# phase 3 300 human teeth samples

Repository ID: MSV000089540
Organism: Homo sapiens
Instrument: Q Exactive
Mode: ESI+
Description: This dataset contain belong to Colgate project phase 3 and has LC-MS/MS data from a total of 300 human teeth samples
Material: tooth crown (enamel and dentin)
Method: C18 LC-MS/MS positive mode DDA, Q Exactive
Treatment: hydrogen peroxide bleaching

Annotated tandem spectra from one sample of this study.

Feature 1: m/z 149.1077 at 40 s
55.055 1 C4H7+ (C5H6N2 lost)
82.065 4 C5H8N+ (C4H5N lost)
106.065 1 C7H8N+ (C2H5N lost)
107.061 1 C6H7N2+ (C3H6 lost)
108.081 1 C7H10N+ (C2H3N lost)
110.009 1
121.077 1 C7H9N2+ (C2H4 lost)
122.060 1
122.097 1 C8H12N+ (HCN lost)
123.092 1 C7H11N2+ (C2H2 lost)
128.020 1
132.045 2
132.081 1 C9H10N+ (NH3 lost)
134.097 1
149.108 100 C9H13N2+ (precursor)
Assignment: The ion is C9H13N2+. Confidence 0.95.

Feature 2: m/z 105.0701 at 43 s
53.039 3 C4H5+ (C4H4 lost)
61.054 1
77.039 3 C6H5+ (C2H4 lost)
79.055 21 C6H7+ (C2H2 lost)
95.049 7
103.054 16
105.070 100 C8H9+ (precursor)
Assignment: The ion is C8H9+. Confidence 1.00.

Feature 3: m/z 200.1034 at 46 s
70.065 20 C4H8N+
72.081 27 C4H10N+
84.081 22 C5H10N+
86.097 9 C5H12N+
98.060 9 C5H8NO+
100.076 8 C5H10NO+
101.071 19 C4H9N2O+ (C4H5NO2 lost)
115.087 23 C5H11N2O+ (C3H3NO2 lost)
126.092 9 C7H12NO+ (CH2N2O2 lost)
127.087 100 C6H11N2O+ (C2H3NO2 lost)
128.951 12
129.103 7 C6H13N2O+ (C2HNO2 lost)
130.967 15
136.076 6
140.071 24 C7H10NO2+ (CH4N2O lost)
140.107 10
141.066 7 C6H9N2O2+ (C2H5NO lost)
154.087 18
155.082 92 C7H11N2O2+ (CH3NO lost)
167.118 8
169.134 42
170.137 10
173.093 45 C7H13N2O3+ (HCN lost)
181.097 6
181.134 7
182.082 7
182.117 6
183.076 17 C8H11N2O3+ (NH3 lost)
Assignment: C8H14N3O3+; most likely C8H13N3O3 as [M+H]+. No structure assigned. Confidence 0.81.

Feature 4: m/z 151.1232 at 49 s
70.066 28 C4H8N+ (C5H7N lost)
82.066 15 C5H8N+ (C4H7N lost)
84.081 76 C5H10N+ (C4H5N lost)
85.021 11
86.097 100 C5H12N+ (C4H3N lost)
96.044 12
108.081 21 C7H10N+ (C2H5N lost)
109.076 10 C6H9N2+ (C3H6 lost)
110.061 10
111.055 11
111.081 18
112.076 14
122.097 44 C8H12N+ (CH3N lost)
125.071 16
126.055 12
126.091 59
130.017 11
135.091 14 C8H11N2+ (CH4 lost)
135.100 33
136.040 10
136.076 41
137.060 12
Assignment: The ion is C9H15N2+. Confidence 0.97.

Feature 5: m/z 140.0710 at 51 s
54.005 4
67.055 9 C5H7+ (C2H3NO2 lost)
69.070 9 C5H9+ (C2HNO2 lost)
70.065 100 C4H8N+ (C3H2O2 lost)
82.065 10 C5H8N+ (C2H2O2 lost)
84.056 90
84.081 9 C5H10N+ (C2O2 lost)
94.065 18 C6H8N+ (CH2O2 lost)
96.081 48 C6H10N+ (CO2 lost)
97.076 25
98.060 39 C5H8NO+ (C2H2O lost)
106.035 5
109.853 6
111.092 10
112.076 53 C6H10NO+ (CO lost)
122.060 40 C7H8NO+ (H2O lost)
122.096 7
140.071 50 C7H10NO2+ (precursor)
Assignment: The ion is C7H10NO2+. Confidence 0.99.

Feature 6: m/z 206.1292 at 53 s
70.066 29 C4H8N+
82.065 3 C5H8N+
84.081 11 C5H10N+
94.065 4 C6H8N+
109.076 5 C6H9N2+ (C5H7NO lost)
111.092 5 C6H11N2+ (C5H5NO lost)
120.081 4 C8H10N+ (C3H6N2O lost)
122.096 4 C8H12N+ (C3H4N2O lost)
136.076 4 C8H10NO+ (C3H6N2 lost)
137.071 5 C7H9N2O+ (C4H7N lost)
161.071 9 C9H9N2O+ (C2H7N lost)
161.107 10 C10H13N2+ (CH3NO lost)
162.091 6 C10H12NO+ (CH4N2 lost)
163.086 6 C9H11N2O+ (C2H5N lost)
163.123 5 C10H15N2+ (HNCO lost)
164.119 11 C9H14N3+ (C2H2O lost)
175.087 4 C10H11N2O+ (CH5N lost)
176.107 4
178.134 9 C10H16N3+ (CO lost)
179.118 4 C10H15N2O+ (HCN lost)
179.155 6
187.087 6
188.082 4
188.107 7
189.066 7
189.102 38 C11H13N2O+ (NH3 lost)
190.123 7
206.130 100 C11H16N3O+ (precursor)
Assignment: Ion formula probably C11H16N3O+. Confidence 0.75.

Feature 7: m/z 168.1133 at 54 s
70.066 27 C4H8N+ (C4H6N2O lost)
81.070 6 C6H9+ (C2H5N3O lost)
84.045 8 C4H6NO+ (C4H8N2 lost)
84.081 4
84.960 15
85.065 5 C5H9O+ (C3H5N3 lost)
109.065 23 C7H9O+ (CH5N3 lost)
109.076 100 C6H9N2+ (C2H5NO lost)
111.044 8
112.076 5 C6H10NO+ (C2H4N2 lost)
122.060 14 C7H8NO+ (CH6N2 lost)
122.097 4
123.081 7
124.076 15 C7H10NO+ (CH4N2 lost)
126.055 7
126.091 6 C7H12NO+ (CH2N2 lost)
136.076 4
139.087 6 C7H11N2O+ (CH3N lost)
140.107 7
141.103 43 C7H13N2O+ (HCN lost)
145.010 4
149.071 17
150.055 11
150.091 8
152.071 4
152.107 5
154.051 8
168.113 7 C8H14N3O+ (precursor)
Assignment: The ion is C8H14N3O+. Confidence 1.00.

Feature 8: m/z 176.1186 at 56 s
70.065 1 C4H8N+
80.049 1 C5H6N+ (C5H8N2 lost)
86.097 1
87.100 2
94.065 1 C6H8N+ (C4H6N2 lost)
95.060 4 C5H7N2+ (C5H7N lost)
97.065 2
100.076 2
100.112 1
106.992 2
107.060 1 C6H7N2+ (C4H7N lost)
109.076 6 C6H9N2+ (C4H5N lost)
120.081 2 C8H10N+ (C2H4N2 lost)
127.051 1
128.951 3
132.082 1
134.061 1
134.072 2 C7H8N3+ (C3H6 lost)
135.092 1 C8H11N2+ (C2H3N lost)
136.100 2 C8H12N2+•
145.077 1 C9H9N2+ (CH5N lost)
147.092 1 C9H11N2+ (CH3N lost)
148.087 2 C8H10N3+ (C2H4 lost)
148.978 1
149.071 3
149.108 3 C9H13N2+ (HCN lost)
159.092 3 C10H11N2+ (NH3 lost)
176.119 100 C10H14N3+ (precursor)
Assignment: The ion is C10H14N3+. Confidence 0.96.

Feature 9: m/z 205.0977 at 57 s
70.065 6 C4H8N+
81.070 7 C6H9+
84.056 15
99.081 3
109.065 39 C7H9O+ (C4H4N2O lost)
110.068 4
111.045 5 C6H7O2+ (C5H6N2 lost)
118.065 4 C8H8N+ (C3H5NO2 lost)
120.081 8 C8H10N+ (C3H3NO2 lost)
121.065 22 C8H9O+ (C3H4N2O lost)
122.061 6 C7H8NO+ (C4H5NO lost)
123.081 10 C8H11O+ (C3H2N2O lost)
132.081 5 C9H10N+ (C2H3NO2 lost)
135.092 4 C8H11N2+ (C3H2O2 lost)
141.091 5
144.081 17 C10H10N+ (CH3NO2 lost)
146.060 68 C9H8NO+ (C2H5NO lost)
159.092 13 C10H11N2+ (CH2O2 lost)
160.076 21 C10H10NO+ (CH3NO lost)
160.113 4
169.086 25
173.072 4 C10H9N2O+ (CH4O lost)
177.102 4
187.087 11 C11H11N2O+ (H2O lost)
188.071 100 C11H10NO2+ (NH3 lost)
188.107 10
189.075 5
205.094 29
Assignment: The ion is C11H13N2O2+. Class: Indoles and derivatives. Confidence 1.00.

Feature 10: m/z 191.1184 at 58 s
59.964 2
70.065 4 C4H8N+
82.065 3 C5H8N+
96.044 2 C5H6NO+ (C6H9N lost)
99.044 2
108.044 3 C6H6NO+ (C5H9N lost)
120.081 4 C8H10N+ (C3H5NO lost)
124.040 3
131.086 2 C10H11+ (CH4N2O lost)
132.080 4 C9H10N+ (C2H5NO lost)
146.096 5 C10H12N+ (CH3NO lost)
149.106 3
163.087 2 C9H11N2O+ (C2H4 lost)
163.122 4
164.118 3
173.107 19 C11H13N2+ (H2O lost)
174.092 21 C11H12NO+ (NH3 lost)
174.104 4
175.086 3
191.117 100 C11H15N2O+ (precursor)
Assignment: The ion is C11H15N2O+. Confidence 0.95.

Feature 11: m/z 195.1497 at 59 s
70.066 18 C4H8N+
84.081 5 C5H10N+
94.029 8 C5H4NO+
96.081 4
98.060 6 C5H8NO+ (C6H11N lost)
123.056 6 C6H7N2O+ (C5H12 lost)
125.108 5 C7H13N2+ (C4H6O lost)
134.097 5 C9H12N+ (C2H7NO lost)
135.092 8 C8H11N2+ (C3H8O lost)
136.076 7 C8H10NO+ (C3H9N lost)
137.071 10 C7H9N2O+ (C4H10 lost)
149.108 25 C9H13N2+ (C2H6O lost)
150.092 17 C9H12NO+ (C2H7N lost)
151.087 13 C8H11N2O+ (C3H8 lost)
153.103 7 C8H13N2O+ (C3H6 lost)
163.086 5
163.123 20 C10H15N2+ (CH4O lost)
164.071 4
167.118 6 C9H15N2O+ (C2H4 lost)
176.107 6
177.067 9
177.102 28
177.139 100 C11H17N2+ (H2O lost)
178.086 12
178.123 32 C11H16NO+ (NH3 lost)
179.082 4
179.118 7 C10H15N2O+ (CH4 lost)
195.150 67 C11H19N2O+ (precursor)
Assignment: Ion formula probably C11H19N2O+. Confidence 0.88.

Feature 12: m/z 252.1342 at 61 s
70.066 22 C4H8N+
81.070 17 C6H9+
84.081 9 C5H10N+
86.060 4 C4H8NO+
86.096 3
98.060 5 C5H8NO+
108.056 61 C5H6N3+
110.060 5
110.071 3
112.076 7 C6H10NO+
124.076 3
127.087 4 C6H11N2O+
136.076 3
138.055 8 C7H8NO2+
140.070 3
141.103 3
154.061 100 C6H8N3O2+ (C6H10O lost)
155.065 3
165.066 3
165.102 3
167.118 3
193.134 4
206.093 9 C10H12N3O2+ (C2H6O lost)
207.114 7 C11H15N2O2+ (CH3NO lost)
234.125 8 C12H16N3O2+ (H2O lost)
235.107 5 C12H15N2O3+ (NH3 lost)
235.145 4
252.132 17
Assignment: C12H18N3O3+; most likely C12H17N3O3 as [M+H]+. No structure assigned. Confidence 0.87.

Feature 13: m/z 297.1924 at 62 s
70.066 100 C4H8N+
72.081 21 C4H10N+
84.081 17 C5H10N+
86.060 5 C4H8NO+
86.097 17 C5H12N+
98.096 12 C6H12N+
99.092 4 C5H11N2+
112.076 9 C6H10NO+
115.087 11 C5H11N2O+
127.087 85 C6H11N2O+
129.103 34 C6H13N2O+
140.071 10 C7H10NO2+
141.103 20 C7H13N2O+
143.118 41 C7H15N2O+
155.082 4 C7H11N2O2+
156.128 4
167.154 37 C10H19N2+
169.098 7 C8H13N2O2+
171.113 10 C8H15N2O2+
183.115 4
195.150 23 C11H19N2O+
200.140 6 C9H18N3O2+ (C5H7NO lost)
204.118 4
211.109 4 C10H15N2O3+ (C4H10N2 lost)
223.109 6 C11H15N2O3+ (C3H10N2 lost)
223.145 18 C12H19N2O2+ (C2H6N2O lost)
252.135 6 C12H18N3O3+ (C2H7N lost)
280.705 5
Assignment: C14H25N4O3+; most likely C14H24N4O3 as [M+H]+. No structure assigned. Class: Carboxylic acids and derivatives. Confidence 0.97.

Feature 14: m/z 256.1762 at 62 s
70.065 24
71.101 2
72.081 6
74.097 9
84.081 5
86.097 3
89.060 100 C4H9O2+
100.076 5
105.034 4
112.076 4
126.092 5
129.102 4
133.086 61 C6H13O3+
134.089 2
139.087 3
140.071 3
143.118 6
149.060 13
151.097 5 C6H15O4+
177.113 5 C8H17O4+ (C2H9NO2 lost)
186.924 3
195.123 3
197.128 4
211.108 3
212.103 3
239.150 18 C10H23O6+ (NH3 lost)
Assignment: The ion is C10H26NO6+. Class: Organooxygen compounds. Confidence 0.99.

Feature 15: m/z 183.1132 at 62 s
55.018 7 C3H3O+
68.050 3
69.034 40 C4H5O+
70.037 3
70.065 23 C4H8N+
72.081 100 C4H10N+
73.084 6
84.045 13 C4H6NO+ (C5H9NO lost)
84.081 4 C5H10N+ (C4H5NO2 lost)
98.060 7 C5H8NO+ (C4H7NO lost)
101.950 6
112.040 9 C5H6NO2+ (C4H9N lost)
112.076 20 C6H10NO+ (C3H5NO lost)
113.964 2
115.087 21 C5H11N2O+ (C4H4O lost)
119.961 2
123.081 3
124.076 3
127.087 6 C6H11N2O+ (C3H4O lost)
129.103 3
137.108 17 C8H13N2+ (CH2O2 lost)
138.092 11 C8H12NO+ (CH3NO lost)
140.071 4
141.103 10 C7H13N2O+ (C2H2O lost)
165.103 40 C9H13N2O+ (H2O lost)
166.086 13 C9H12NO2+ (NH3 lost)
166.105 6
183.113 20 C9H15N2O2+ (precursor)
Assignment: The ion is C9H15N2O2+. Confidence 0.99.

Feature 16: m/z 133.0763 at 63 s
52.895 8
69.936 9
73.029 16
81.045 54 C4H5N2+ (C4H4 lost)
91.054 24 C7H7+ (CH2N2 lost)
93.045 15 C5H5N2+ (C3H4 lost)
94.065 100 C6H8N+ (C2HN lost)
95.050 13
108.080 20
118.065 79
Assignment: Ion formula probably C8H9N2+. Confidence 0.78.

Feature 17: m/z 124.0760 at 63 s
79.055 7 C6H7+ (CH3NO lost)
82.065 4 C5H8N+ (C2H2O lost)
95.086 3
96.044 34 C5H6NO+ (C2H4 lost)
96.081 12 C6H10N+ (CO lost)
106.065 3 C7H8N+ (H2O lost)
124.076 100 C7H10NO+ (precursor)
Assignment: The ion is C7H10NO+. Confidence 0.99.

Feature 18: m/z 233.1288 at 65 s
63.916 1
70.065 6 C4H8N+
84.081 2 C5H10N+
86.060 4 C4H8NO+
111.044 2 C6H7O2+
111.080 3 C7H11O+
113.070 2
120.081 5 C8H10N+
122.857 2
124.986 2
125.914 2
136.076 3 C8H10NO+ (C5H7NO lost)
160.112 2 C11H14N+ (C2H3NO2 lost)
186.103 3
188.107 2 C12H14NO+ (CH3NO lost)
201.102 3 C12H13N2O+ (CH4O lost)
203.118 2 C12H15N2O+ (CH2O lost)
212.843 2
215.118 5 C13H15N2O+ (H2O lost)
216.114 2
233.128 100 C13H17N2O2+ (precursor)
Assignment: The ion is C13H17N2O2+. Class: Carboxylic acids and derivatives. Confidence 0.96.
Chance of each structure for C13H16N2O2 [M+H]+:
  3-benzyl-1,6-dimethylpiperazine-2,5-dione, CC1C(=O)NC(Cc2ccccc2)C(=O)N1C 30%
  3-benzyl-6-ethylpiperazine-2,5-dione, CCC1NC(=O)C(Cc2ccccc2)NC1=O 4%
  6-benzyl-3,3-dimethylpiperazine-2,5-dione, CC1(C)NC(=O)C(Cc2ccccc2)NC1=O 4%
  something else 62%

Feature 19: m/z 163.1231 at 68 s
70.065 43 C4H8N+ (C6H7N lost)
72.081 17 C4H10N+ (C6H5N lost)
82.065 20 C5H8N+ (C5H7N lost)
94.065 32 C6H8N+ (C4H7N lost)
95.060 100 C5H7N2+ (C5H8 lost)
96.044 38
96.081 27 C6H10N+ (C4H5N lost)
105.034 27
108.045 20
108.081 41 C7H10N+ (C3H5N lost)
109.076 19 C6H9N2+ (C4H6 lost)
110.060 20
120.081 30 C8H10N+ (C2H5N lost)
122.097 17 C8H12N+ (C2H3N lost)
123.055 18
123.081 21
123.092 19 C7H11N2+ (C3H4 lost)
124.076 33
134.097 55 C9H12N+ (CH3N lost)
136.101 18
137.071 37
137.107 24 C8H13N2+ (C2H2 lost)
138.092 55
147.056 25
147.092 66 C9H11N2+ (CH4 lost)
148.076 43
148.112 47
149.108 23 C9H13N2+ (CH2 lost)
Assignment: The ion is C10H15N2+. Confidence 0.97.

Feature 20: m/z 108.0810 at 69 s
53.039 2 C4H5+ (C3H5N lost)
64.996 1
67.055 1
80.050 11 C5H6N+ (C2H4 lost)
81.070 2 C6H9+ (HCN lost)
91.054 3 C7H7+ (NH3 lost)
93.058 36 C6H7N+•
108.081 100 C7H10N+ (precursor)
Assignment: The ion is C7H10N+. Confidence 1.00.

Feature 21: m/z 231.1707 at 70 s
55.055 4 C4H7+
70.066 8 C4H8N+
72.081 100 C4H10N+
73.084 3
86.097 23 C5H12N+
100.076 22 C5H10NO+
104.944 2
107.049 3
109.066 2
114.091 3
115.086 3
128.107 3
129.102 4 C6H13N2O+
132.102 4 C6H14NO2+ (C5H9NO lost)
135.092 2
140.107 2
154.087 3
208.956 3
214.098 5
215.118 5
Assignment: C11H23N2O3+; most likely C11H22N2O3 as [M+H]+. No structure assigned. Class: Carboxylic acids and derivatives. Confidence 0.95.
Chance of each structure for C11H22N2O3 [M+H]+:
  Valylleucine, CC(C)CC(NC(=O)C(N)C(C)C)C(=O)O 8%
  ValylIsoleucine, CCC(C)C(NC(=O)C(N)C(C)C)C(=O)O 5%
  something else 87%

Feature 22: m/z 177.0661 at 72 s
67.932 1
70.065 2
80.050 4 C5H6N+ (C4H3NO2 lost)
95.061 5 C5H7N2+ (C4H2O2 lost)
102.091 2
106.065 2 C7H8N+ (C2HNO2 lost)
108.044 9 C6H6NO+ (C3H3NO lost)
109.076 13
121.076 2 C7H9N2+ (C2O2 lost)
124.039 3 C6H6NO2+ (C3H3N lost)
128.951 5
130.967 2
131.061 4 C8H7N2+ (CH2O2 lost)
131.113 2
134.060 4 C8H8NO+ (HNCO lost)
134.071 2
136.040 6 C7H6NO2+ (C2H3N lost)
146.060 3
148.064 4 C8H8N2O+•
148.087 2
148.976 2
149.024 2
149.071 5 C8H9N2O+ (CO lost)
149.107 3
159.055 2 C9H7N2O+ (H2O lost)
159.092 4
160.112 5
177.066 100 C9H9N2O2+ (precursor)
Assignment: The ion is C9H9N2O2+. Confidence 0.99.
